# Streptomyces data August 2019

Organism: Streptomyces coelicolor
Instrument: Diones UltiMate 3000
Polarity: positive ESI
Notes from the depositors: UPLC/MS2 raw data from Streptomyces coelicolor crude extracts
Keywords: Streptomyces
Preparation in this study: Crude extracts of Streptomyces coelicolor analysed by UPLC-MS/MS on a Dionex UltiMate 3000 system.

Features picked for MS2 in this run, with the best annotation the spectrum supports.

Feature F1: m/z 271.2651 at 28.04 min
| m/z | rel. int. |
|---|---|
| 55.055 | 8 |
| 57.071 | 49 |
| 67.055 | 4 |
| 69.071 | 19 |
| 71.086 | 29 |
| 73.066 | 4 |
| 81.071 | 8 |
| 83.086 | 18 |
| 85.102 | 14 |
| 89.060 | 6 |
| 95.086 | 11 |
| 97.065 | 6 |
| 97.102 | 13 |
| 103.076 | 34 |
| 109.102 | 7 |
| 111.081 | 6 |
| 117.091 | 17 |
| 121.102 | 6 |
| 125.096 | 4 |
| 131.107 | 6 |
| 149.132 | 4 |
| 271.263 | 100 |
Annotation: C17H35O2+; most likely C17H34O2 as [M+H]+. No structure assigned. Likely class: Fatty Acyls.
Peak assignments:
  55.055 C4H7+
  57.071 C4H9+
  67.055 C5H7+
  69.071 C5H9+
  71.086 C5H11+
  73.066 C4H9O+
  81.071 C6H9+
  83.086 C6H11+
  85.102 C6H13+
  95.086 C7H11+
  97.065 C6H9O+
  97.102 C7H13+
  103.076 C5H11O2+
  109.102 C8H13+
  111.081 C7H11O+
  117.091 C6H13O2+
  121.102 C9H13+
  125.096 C8H13O+
  131.107 C7H15O2+
  149.132 C11H17+
  271.263 precursor
Ranked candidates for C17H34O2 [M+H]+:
  Methyl hexadecanoate, CCCCCCCCCCCCCCCC(=O)OC, p=0.38
  not listed, p=0.62

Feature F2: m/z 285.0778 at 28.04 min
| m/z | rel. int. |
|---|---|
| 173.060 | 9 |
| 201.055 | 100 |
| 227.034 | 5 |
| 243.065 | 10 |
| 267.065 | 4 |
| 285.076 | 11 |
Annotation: C16H13O5+; most likely C16H12O5 as [M+H]+. No structure assigned.
Peak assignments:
  173.060 C11H9O2+
  201.055 C12H9O3+ (C4H4O2 lost)
  227.034 C13H7O4+ (C3H6O lost)
  243.065 C14H11O4+ (C2H2O lost)
  267.065 C16H11O4+ (H2O lost)
  285.076 precursor
Ranked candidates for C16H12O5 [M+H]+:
  5-[(4-hydroxy-6-oxopyran-2-yl)methyl]-2-methylchromen-4-one, Cc1cc(=O)c2c(Cc3cc(O)cc(=O)o3)cccc2o1, p=0.36
  Dehydromutactin, Cc1cc(O)c2c(O)cccc2c1-c1cc(O)cc(=O)o1, p=0.12
  not listed, p=0.52

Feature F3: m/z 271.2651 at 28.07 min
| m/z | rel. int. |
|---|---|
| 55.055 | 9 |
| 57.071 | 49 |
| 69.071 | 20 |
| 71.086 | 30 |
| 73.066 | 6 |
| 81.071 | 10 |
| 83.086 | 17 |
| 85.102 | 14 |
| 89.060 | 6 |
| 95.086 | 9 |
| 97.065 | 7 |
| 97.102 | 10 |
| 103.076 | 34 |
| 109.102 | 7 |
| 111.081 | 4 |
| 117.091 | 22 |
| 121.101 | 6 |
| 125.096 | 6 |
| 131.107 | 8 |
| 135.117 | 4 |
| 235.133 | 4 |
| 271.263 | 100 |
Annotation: C17H35O2+; most likely C17H34O2 as [M+H]+. No structure assigned. Likely class: Fatty Acyls.
Peak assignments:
  55.055 C4H7+
  57.071 C4H9+
  69.071 C5H9+
  71.086 C5H11+
  73.066 C4H9O+
  81.071 C6H9+
  83.086 C6H11+
  85.102 C6H13+
  95.086 C7H11+
  97.065 C6H9O+
  97.102 C7H13+
  103.076 C5H11O2+
  109.102 C8H13+
  111.081 C7H11O+
  117.091 C6H13O2+
  121.101 C9H13+
  125.096 C8H13O+
  131.107 C7H15O2+
  135.117 C10H15+
  271.263 precursor
Ranked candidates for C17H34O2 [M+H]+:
  Methyl hexadecanoate, CCCCCCCCCCCCCCCC(=O)OC, p=0.38
  not listed, p=0.62

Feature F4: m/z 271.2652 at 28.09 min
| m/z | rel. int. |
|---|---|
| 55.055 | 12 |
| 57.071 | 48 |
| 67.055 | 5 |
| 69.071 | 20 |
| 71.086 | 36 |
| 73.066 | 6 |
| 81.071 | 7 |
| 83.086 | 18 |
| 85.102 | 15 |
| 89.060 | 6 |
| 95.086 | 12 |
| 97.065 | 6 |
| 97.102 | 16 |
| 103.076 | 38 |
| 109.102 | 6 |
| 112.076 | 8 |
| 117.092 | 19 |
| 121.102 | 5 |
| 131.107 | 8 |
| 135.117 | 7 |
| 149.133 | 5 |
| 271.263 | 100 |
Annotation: C17H35O2+; most likely C17H34O2 as [M+H]+. No structure assigned. Likely class: Fatty Acyls.
Peak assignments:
  55.055 C4H7+
  57.071 C4H9+
  67.055 C5H7+
  69.071 C5H9+
  71.086 C5H11+
  73.066 C4H9O+
  81.071 C6H9+
  83.086 C6H11+
  85.102 C6H13+
  95.086 C7H11+
  97.065 C6H9O+
  97.102 C7H13+
  103.076 C5H11O2+
  109.102 C8H13+
  117.092 C6H13O2+
  121.102 C9H13+
  131.107 C7H15O2+
  135.117 C10H15+
  149.133 C11H17+
  271.263 precursor
Ranked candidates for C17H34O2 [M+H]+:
  Methyl hexadecanoate, CCCCCCCCCCCCCCCC(=O)OC, p=0.38
  not listed, p=0.62

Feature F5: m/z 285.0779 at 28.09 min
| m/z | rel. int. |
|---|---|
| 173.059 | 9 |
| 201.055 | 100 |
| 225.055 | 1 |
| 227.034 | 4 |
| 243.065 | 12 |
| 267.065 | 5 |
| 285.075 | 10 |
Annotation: C16H13O5+; most likely C16H12O5 as [M+H]+. No structure assigned.
Peak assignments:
  173.059 C11H9O2+
  201.055 C12H9O3+ (C4H4O2 lost)
  227.034 C13H7O4+ (C3H6O lost)
  243.065 C14H11O4+ (C2H2O lost)
  267.065 C16H11O4+ (H2O lost)
  285.075 precursor
Ranked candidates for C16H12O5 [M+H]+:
  5-[(4-hydroxy-6-oxopyran-2-yl)methyl]-2-methylchromen-4-one, Cc1cc(=O)c2c(Cc3cc(O)cc(=O)o3)cccc2o1, p=0.36
  Dehydromutactin, Cc1cc(O)c2c(O)cccc2c1-c1cc(O)cc(=O)o1, p=0.12
  not listed, p=0.52

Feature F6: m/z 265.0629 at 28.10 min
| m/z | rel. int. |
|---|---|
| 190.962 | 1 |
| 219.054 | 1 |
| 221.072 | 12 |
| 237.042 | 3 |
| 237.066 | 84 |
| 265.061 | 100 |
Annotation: C15H9N2O3+; most likely C15H8N2O3 as [M+H]+. No structure assigned. Likely class: Indolonaphthyridine alkaloids.
Peak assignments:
  221.072 C14H9N2O+ (CO2 lost)
  237.066 C14H9N2O2+ (CO lost)
  265.061 precursor
Ranked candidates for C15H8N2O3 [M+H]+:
  O=C(O)c1cc2c3ccccc3n3c(=O)ccc(n1)c23, p=0.43
  O=C1C(O)=Cc2ccnc3c2c1nc1ccc(O)cc13, p=0.14
  not listed, p=0.43

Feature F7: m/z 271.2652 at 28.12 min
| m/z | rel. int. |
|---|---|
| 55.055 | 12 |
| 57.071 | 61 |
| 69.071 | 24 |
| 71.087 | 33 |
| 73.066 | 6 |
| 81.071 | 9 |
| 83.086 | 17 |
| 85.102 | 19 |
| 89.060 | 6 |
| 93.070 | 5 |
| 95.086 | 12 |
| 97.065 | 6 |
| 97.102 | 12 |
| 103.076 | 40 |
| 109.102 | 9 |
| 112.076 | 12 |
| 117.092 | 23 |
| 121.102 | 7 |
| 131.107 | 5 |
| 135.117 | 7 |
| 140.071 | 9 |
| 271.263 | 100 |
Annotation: C17H35O2+; most likely C17H34O2 as [M+H]+. No structure assigned.
Peak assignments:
  57.071 C4H9+
  69.071 C5H9+
  71.087 C5H11+
  73.066 C4H9O+
  81.071 C6H9+
  83.086 C6H11+
  85.102 C6H13+
  93.070 C7H9+
  95.086 C7H11+
  97.065 C6H9O+
  97.102 C7H13+
  103.076 C5H11O2+
  109.102 C8H13+
  117.092 C6H13O2+
  121.102 C9H13+
  131.107 C7H15O2+
  135.117 C10H15+
  271.263 precursor
Ranked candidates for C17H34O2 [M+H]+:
  Methyl hexadecanoate, CCCCCCCCCCCCCCCC(=O)OC, p=0.38
  not listed, p=0.62

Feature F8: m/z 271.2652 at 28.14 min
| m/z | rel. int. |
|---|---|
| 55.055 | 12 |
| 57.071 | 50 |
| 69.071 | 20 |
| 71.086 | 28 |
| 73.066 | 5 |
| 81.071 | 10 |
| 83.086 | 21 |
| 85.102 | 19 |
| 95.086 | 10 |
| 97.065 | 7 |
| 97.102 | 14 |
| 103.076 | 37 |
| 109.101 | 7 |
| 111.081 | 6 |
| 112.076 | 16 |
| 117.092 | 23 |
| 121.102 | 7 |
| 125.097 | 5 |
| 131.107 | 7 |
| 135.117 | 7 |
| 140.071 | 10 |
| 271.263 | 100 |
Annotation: C17H35O2+; most likely C17H34O2 as [M+H]+. No structure assigned. Likely class: Fatty Acyls.
Peak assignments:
  55.055 C4H7+
  57.071 C4H9+
  69.071 C5H9+
  71.086 C5H11+
  73.066 C4H9O+
  81.071 C6H9+
  83.086 C6H11+
  85.102 C6H13+
  95.086 C7H11+
  97.065 C6H9O+
  97.102 C7H13+
  103.076 C5H11O2+
  109.101 C8H13+
  111.081 C7H11O+
  117.092 C6H13O2+
  121.102 C9H13+
  125.097 C8H13O+
  131.107 C7H15O2+
  135.117 C10H15+
  271.263 precursor
Ranked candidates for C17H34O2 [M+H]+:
  Methyl hexadecanoate, CCCCCCCCCCCCCCCC(=O)OC, p=0.38
  not listed, p=0.62

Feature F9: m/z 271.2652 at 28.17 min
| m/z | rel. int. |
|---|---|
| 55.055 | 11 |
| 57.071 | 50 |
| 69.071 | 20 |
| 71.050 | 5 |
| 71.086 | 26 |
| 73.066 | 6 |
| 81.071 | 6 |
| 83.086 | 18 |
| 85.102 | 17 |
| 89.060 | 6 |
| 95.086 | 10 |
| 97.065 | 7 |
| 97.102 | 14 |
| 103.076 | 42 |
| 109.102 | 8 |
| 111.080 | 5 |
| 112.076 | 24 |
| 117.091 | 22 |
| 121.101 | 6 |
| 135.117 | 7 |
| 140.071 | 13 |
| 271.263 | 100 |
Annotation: C17H35O2+; most likely C17H34O2 as [M+H]+. No structure assigned. Likely class: Fatty Acyls.
Peak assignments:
  55.055 C4H7+
  57.071 C4H9+
  69.071 C5H9+
  71.050 C4H7O+
  71.086 C5H11+
  73.066 C4H9O+
  81.071 C6H9+
  83.086 C6H11+
  85.102 C6H13+
  95.086 C7H11+
  97.065 C6H9O+
  97.102 C7H13+
  103.076 C5H11O2+
  109.102 C8H13+
  111.080 C7H11O+
  117.091 C6H13O2+
  121.101 C9H13+
  135.117 C10H15+
  271.263 precursor
Ranked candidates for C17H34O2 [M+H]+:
  Methyl hexadecanoate, CCCCCCCCCCCCCCCC(=O)OC, p=0.38
  not listed, p=0.62

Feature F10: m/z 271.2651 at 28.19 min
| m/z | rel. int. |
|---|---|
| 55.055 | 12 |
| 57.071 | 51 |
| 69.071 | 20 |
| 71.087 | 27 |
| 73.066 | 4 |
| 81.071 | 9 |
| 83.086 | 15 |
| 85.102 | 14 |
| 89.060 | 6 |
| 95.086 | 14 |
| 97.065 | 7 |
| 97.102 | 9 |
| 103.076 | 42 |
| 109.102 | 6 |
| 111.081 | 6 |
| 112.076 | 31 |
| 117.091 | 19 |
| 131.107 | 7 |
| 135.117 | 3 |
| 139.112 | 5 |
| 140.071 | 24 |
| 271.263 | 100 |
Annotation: C17H35O2+; most likely C17H34O2 as [M+H]+. No structure assigned. Likely class: Fatty Acyls.
Peak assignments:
  55.055 C4H7+
  57.071 C4H9+
  69.071 C5H9+
  71.087 C5H11+
  73.066 C4H9O+
  81.071 C6H9+
  83.086 C6H11+
  85.102 C6H13+
  95.086 C7H11+
  97.065 C6H9O+
  97.102 C7H13+
  103.076 C5H11O2+
  109.102 C8H13+
  111.081 C7H11O+
  117.091 C6H13O2+
  131.107 C7H15O2+
  135.117 C10H15+
  139.112 C9H15O+
  271.263 precursor
Ranked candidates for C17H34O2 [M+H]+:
  Methyl hexadecanoate, CCCCCCCCCCCCCCCC(=O)OC, p=0.38
  not listed, p=0.62

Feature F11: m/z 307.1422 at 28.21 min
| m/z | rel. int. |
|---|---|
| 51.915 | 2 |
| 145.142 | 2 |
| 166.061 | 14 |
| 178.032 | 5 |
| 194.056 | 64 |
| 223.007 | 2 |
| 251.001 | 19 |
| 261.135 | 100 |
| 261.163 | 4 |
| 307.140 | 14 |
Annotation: C14H19N4O4+; most likely C14H18N4O4 as [M+H]+. No structure assigned. Likely class: Carboxylic acids and derivatives.
Peak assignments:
  166.061 C7H8N3O2+
  194.056 C8H8N3O3+
  261.135 C13H17N4O2+ (CH2O2 lost)
  307.140 precursor
Ranked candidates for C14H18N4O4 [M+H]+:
  CCC(C)C(NC(=O)c1cc(C)c2c(=O)[nH][nH]c2n1)C(=O)O (in silico), p=0.14
  not listed, p=0.86

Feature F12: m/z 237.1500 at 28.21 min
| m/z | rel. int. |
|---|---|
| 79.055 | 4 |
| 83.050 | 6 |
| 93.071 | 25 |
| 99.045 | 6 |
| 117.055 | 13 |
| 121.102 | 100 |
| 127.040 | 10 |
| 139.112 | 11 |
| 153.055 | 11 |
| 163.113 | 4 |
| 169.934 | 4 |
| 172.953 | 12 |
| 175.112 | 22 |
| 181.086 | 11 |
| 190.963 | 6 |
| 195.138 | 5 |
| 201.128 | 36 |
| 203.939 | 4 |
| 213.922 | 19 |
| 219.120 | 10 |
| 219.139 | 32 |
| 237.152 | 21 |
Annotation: Ion formula C14H21O3+; adduct and structure open.
Peak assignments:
  79.055 C6H7+
  83.050 C5H7O+
  93.071 C7H9+
  99.045 C5H7O2+
  117.055 C5H9O3+
  121.102 C9H13+
  127.040 C6H7O3+
  139.112 C9H15O+ (C5H6O2 lost)
  153.055 C8H9O3+ (C6H12 lost)
  175.112 C12H15O+ (C2H6O2 lost)
  181.086 C10H13O3+ (C4H8 lost)
  195.138 C12H19O2+ (C2H2O lost)
  201.128 C14H17O+ (2 H2O lost)
  219.139 C14H19O2+ (H2O lost)
  237.152 precursor

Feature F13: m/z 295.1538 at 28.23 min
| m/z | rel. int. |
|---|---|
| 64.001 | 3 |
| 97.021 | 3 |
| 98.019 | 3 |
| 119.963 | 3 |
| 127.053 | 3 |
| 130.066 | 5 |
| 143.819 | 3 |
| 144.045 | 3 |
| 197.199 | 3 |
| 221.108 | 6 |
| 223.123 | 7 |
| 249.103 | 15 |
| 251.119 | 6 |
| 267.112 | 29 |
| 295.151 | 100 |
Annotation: Not annotated.

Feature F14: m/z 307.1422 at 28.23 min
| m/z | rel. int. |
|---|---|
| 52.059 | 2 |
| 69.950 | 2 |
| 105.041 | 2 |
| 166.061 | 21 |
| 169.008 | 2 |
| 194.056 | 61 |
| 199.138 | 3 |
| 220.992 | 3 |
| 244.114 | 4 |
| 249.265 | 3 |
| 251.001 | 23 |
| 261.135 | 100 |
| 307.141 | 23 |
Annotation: C14H19N4O4+; most likely C14H18N4O4 as [M+H]+. No structure assigned.
Peak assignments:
  166.061 C7H8N3O2+
  194.056 C8H8N3O3+
  261.135 C13H17N4O2+ (CH2O2 lost)
  307.141 precursor
Ranked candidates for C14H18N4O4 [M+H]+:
  CCC(C)C(NC(=O)c1cc(C)c2c(=O)[nH][nH]c2n1)C(=O)O (in silico), p=0.14
  not listed, p=0.86

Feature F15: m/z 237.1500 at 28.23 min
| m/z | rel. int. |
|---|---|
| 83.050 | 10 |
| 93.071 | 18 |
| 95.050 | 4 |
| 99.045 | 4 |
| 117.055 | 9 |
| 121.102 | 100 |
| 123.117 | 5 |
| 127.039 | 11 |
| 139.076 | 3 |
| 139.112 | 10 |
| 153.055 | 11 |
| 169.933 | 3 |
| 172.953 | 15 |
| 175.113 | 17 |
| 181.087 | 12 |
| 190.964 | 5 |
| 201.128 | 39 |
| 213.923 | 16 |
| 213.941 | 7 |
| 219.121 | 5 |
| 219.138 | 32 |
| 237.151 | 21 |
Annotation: Ion formula C14H21O3+; adduct and structure open.
Peak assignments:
  83.050 C5H7O+
  93.071 C7H9+
  95.050 C6H7O+
  99.045 C5H7O2+
  117.055 C5H9O3+
  121.102 C9H13+
  123.117 C9H15+
  127.039 C6H7O3+
  139.112 C9H15O+ (C5H6O2 lost)
  153.055 C8H9O3+ (C6H12 lost)
  175.113 C12H15O+ (C2H6O2 lost)
  181.087 C10H13O3+ (C4H8 lost)
  201.128 C14H17O+ (2 H2O lost)
  219.138 C14H19O2+ (H2O lost)
  237.151 precursor

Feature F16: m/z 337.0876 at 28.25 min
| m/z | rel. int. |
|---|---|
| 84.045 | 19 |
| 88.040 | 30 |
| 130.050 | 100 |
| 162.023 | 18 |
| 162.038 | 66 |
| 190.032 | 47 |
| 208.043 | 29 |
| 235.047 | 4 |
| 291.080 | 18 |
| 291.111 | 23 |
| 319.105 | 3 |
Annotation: C15H17N2O5S+; most likely C15H16N2O5S as [M+H]+. No structure assigned. Likely class: Carboxylic acids and derivatives.
Peak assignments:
  84.045 C4H6NO+
  88.040 C3H6NO2+
  130.050 C5H8NO3+
  162.023 C5H8NO3S+
  162.038 C9H8NS+
  190.032 C10H8NOS+
  208.043 C10H10NO2S+
  291.080 C14H15N2O3S+ (CH2O2 lost)
  291.111 C15H17NO5+•

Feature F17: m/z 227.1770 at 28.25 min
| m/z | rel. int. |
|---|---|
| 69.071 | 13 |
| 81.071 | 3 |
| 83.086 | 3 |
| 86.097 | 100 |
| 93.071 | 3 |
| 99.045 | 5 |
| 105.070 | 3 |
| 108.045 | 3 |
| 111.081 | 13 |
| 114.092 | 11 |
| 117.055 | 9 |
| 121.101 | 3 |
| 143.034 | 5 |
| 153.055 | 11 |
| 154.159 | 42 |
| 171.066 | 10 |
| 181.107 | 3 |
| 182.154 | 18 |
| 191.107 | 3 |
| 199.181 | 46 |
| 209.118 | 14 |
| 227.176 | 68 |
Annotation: C12H23N2O2+; most likely C12H22N2O2 as [M+H]+. No structure assigned. Likely class: Carboxylic acids and derivatives.
Peak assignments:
  69.071 C5H9+
  86.097 C5H12N+
  99.045 C5H7O2+
  111.081 C7H11O+
  114.092 C6H12NO+
  154.159 C10H20N+ (C2H3NO2 lost)
  182.154 C11H20NO+ (CH3NO lost)
  199.181 C11H23N2O+ (CO lost)
  227.176 precursor
Ranked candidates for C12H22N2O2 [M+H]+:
  Cyclo(L-leucyl-leucyl), CC(C)CC1NC(=O)C(CC(C)C)NC1=O, p=0.16
  Cyclo-(Leu-Ile), CCC(C)C1N=C(O)C(CC(C)C)N=C1O, p=0.07
  cyclo(L-isoleucyl-isoleucyl), CCC(C)C1NC(=O)C(C(C)CC)NC1=O, p=0.03
  not listed, p=0.74

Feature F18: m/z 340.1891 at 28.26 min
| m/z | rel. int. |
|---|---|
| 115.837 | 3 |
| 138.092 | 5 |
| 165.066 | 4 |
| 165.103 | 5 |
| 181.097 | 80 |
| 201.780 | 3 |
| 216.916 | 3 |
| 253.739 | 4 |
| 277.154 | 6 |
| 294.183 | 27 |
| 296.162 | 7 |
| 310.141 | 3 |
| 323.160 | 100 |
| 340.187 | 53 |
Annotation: C16H26N3O5+; most likely C16H25N3O5 as [M+H]+. No structure assigned.
Peak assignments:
  138.092 C8H12NO+
  165.066 C8H9N2O2+
  165.103 C9H13N2O+
  181.097 C9H13N2O2+
  277.154 C15H21N2O3+ (CH5NO2 lost)
  294.183 C15H24N3O3+ (CH2O2 lost)
  296.162 C14H22N3O4+ (C2H4O lost)
  323.160 C16H23N2O5+ (NH3 lost)
  340.187 precursor

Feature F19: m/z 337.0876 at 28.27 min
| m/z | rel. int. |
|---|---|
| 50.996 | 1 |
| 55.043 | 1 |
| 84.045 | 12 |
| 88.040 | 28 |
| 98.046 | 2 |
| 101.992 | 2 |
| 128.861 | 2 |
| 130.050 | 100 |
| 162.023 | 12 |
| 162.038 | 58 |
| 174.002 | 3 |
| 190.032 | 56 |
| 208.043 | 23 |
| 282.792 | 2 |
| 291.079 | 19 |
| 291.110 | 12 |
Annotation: C15H17N2O5S+; most likely C15H16N2O5S as [M+H]+. No structure assigned.
Peak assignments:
  84.045 C4H6NO+
  88.040 C3H6NO2+
  130.050 C5H8NO3+
  162.023 C5H8NO3S+
  162.038 C9H8NS+
  190.032 C10H8NOS+
  208.043 C10H10NO2S+
  291.110 C15H17NO5+•

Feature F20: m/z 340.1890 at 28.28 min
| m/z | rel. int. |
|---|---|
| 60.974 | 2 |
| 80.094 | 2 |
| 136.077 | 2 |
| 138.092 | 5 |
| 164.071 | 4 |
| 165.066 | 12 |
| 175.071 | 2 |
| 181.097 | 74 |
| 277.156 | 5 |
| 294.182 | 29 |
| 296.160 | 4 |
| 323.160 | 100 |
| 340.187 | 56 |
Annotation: C16H26N3O5+; most likely C16H25N3O5 as [M+H]+. No structure assigned.
Peak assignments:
  138.092 C8H12NO+
  164.071 C9H10NO2+
  165.066 C8H9N2O2+
  181.097 C9H13N2O2+
  277.156 C15H21N2O3+ (CH5NO2 lost)
  294.182 C15H24N3O3+ (CH2O2 lost)
  296.160 C14H22N3O4+ (C2H4O lost)
  323.160 C16H23N2O5+ (NH3 lost)
  340.187 precursor

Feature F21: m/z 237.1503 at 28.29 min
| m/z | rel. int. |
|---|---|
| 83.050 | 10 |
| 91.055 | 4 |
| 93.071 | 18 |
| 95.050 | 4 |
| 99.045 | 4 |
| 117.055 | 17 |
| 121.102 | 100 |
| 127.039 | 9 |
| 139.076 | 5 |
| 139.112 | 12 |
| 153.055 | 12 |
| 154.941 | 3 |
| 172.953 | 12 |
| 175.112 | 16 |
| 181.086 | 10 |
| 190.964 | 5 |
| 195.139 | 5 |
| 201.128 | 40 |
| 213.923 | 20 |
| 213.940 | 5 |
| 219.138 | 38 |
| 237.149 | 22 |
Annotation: Ion formula C14H21O3+; adduct and structure open.
Peak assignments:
  83.050 C5H7O+
  91.055 C7H7+
  93.071 C7H9+
  117.055 C5H9O3+
  121.102 C9H13+
  127.039 C6H7O3+
  139.076 C8H11O2+ (C6H10O lost)
  139.112 C9H15O+ (C5H6O2 lost)
  153.055 C8H9O3+ (C6H12 lost)
  175.112 C12H15O+ (C2H6O2 lost)
  181.086 C10H13O3+ (C4H8 lost)
  195.139 C12H19O2+ (C2H2O lost)
  201.128 C14H17O+ (2 H2O lost)
  219.138 C14H19O2+ (H2O lost)
  237.149 precursor

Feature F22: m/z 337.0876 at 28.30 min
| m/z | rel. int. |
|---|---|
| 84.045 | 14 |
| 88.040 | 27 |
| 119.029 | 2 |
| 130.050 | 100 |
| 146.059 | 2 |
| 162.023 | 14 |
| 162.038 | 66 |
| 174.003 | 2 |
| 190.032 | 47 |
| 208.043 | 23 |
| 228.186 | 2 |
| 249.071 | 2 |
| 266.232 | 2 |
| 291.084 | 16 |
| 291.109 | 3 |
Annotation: C15H17N2O5S+; most likely C15H16N2O5S as [M+H]+. No structure assigned. Likely class: Carboxylic acids and derivatives.
Peak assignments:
  84.045 C4H6NO+
  88.040 C3H6NO2+
  130.050 C5H8NO3+
  162.023 C5H8NO3S+
  162.038 C9H8NS+
  190.032 C10H8NOS+
  208.043 C10H10NO2S+

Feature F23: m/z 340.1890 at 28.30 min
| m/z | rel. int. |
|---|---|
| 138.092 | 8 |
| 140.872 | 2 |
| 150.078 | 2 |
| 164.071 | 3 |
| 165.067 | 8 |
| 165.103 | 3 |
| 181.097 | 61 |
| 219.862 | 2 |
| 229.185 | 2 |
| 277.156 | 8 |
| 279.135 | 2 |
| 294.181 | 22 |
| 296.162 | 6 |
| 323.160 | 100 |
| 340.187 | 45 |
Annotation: C16H26N3O5+; most likely C16H25N3O5 as [M+H]+. No structure assigned.
Peak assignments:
  138.092 C8H12NO+
  165.067 C8H9N2O2+
  181.097 C9H13N2O2+
  277.156 C15H21N2O3+ (CH5NO2 lost)
  294.181 C15H24N3O3+ (CH2O2 lost)
  296.162 C14H22N3O4+ (C2H4O lost)
  323.160 C16H23N2O5+ (NH3 lost)
  340.187 precursor

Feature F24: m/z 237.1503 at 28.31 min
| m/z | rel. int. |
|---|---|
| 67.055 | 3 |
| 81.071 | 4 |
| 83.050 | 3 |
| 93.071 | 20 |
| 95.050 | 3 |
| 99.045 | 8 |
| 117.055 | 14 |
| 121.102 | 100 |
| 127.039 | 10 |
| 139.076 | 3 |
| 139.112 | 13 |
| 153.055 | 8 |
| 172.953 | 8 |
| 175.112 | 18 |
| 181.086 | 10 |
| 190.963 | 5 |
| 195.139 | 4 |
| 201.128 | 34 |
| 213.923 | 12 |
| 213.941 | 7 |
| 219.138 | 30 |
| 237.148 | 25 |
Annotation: Ion formula C14H21O3+; adduct and structure open.
Peak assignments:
  93.071 C7H9+
  99.045 C5H7O2+
  117.055 C5H9O3+
  121.102 C9H13+
  127.039 C6H7O3+
  139.112 C9H15O+ (C5H6O2 lost)
  153.055 C8H9O3+ (C6H12 lost)
  175.112 C12H15O+ (C2H6O2 lost)
  181.086 C10H13O3+ (C4H8 lost)
  201.128 C14H17O+ (2 H2O lost)
  219.138 C14H19O2+ (H2O lost)
  237.148 precursor

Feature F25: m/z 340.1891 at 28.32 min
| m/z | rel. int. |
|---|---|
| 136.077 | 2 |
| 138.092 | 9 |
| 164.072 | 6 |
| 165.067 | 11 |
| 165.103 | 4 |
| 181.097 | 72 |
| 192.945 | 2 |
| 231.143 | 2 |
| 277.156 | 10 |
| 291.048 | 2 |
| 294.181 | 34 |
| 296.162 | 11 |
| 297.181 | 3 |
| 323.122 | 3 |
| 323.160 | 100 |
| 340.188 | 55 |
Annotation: C16H26N3O5+; most likely C16H25N3O5 as [M+H]+. No structure assigned.
Peak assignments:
  138.092 C8H12NO+
  164.072 C9H10NO2+
  165.067 C8H9N2O2+
  181.097 C9H13N2O2+
  277.156 C15H21N2O3+ (CH5NO2 lost)
  294.181 C15H24N3O3+ (CH2O2 lost)
  296.162 C14H22N3O4+ (C2H4O lost)
  323.160 C16H23N2O5+ (NH3 lost)
  340.188 precursor
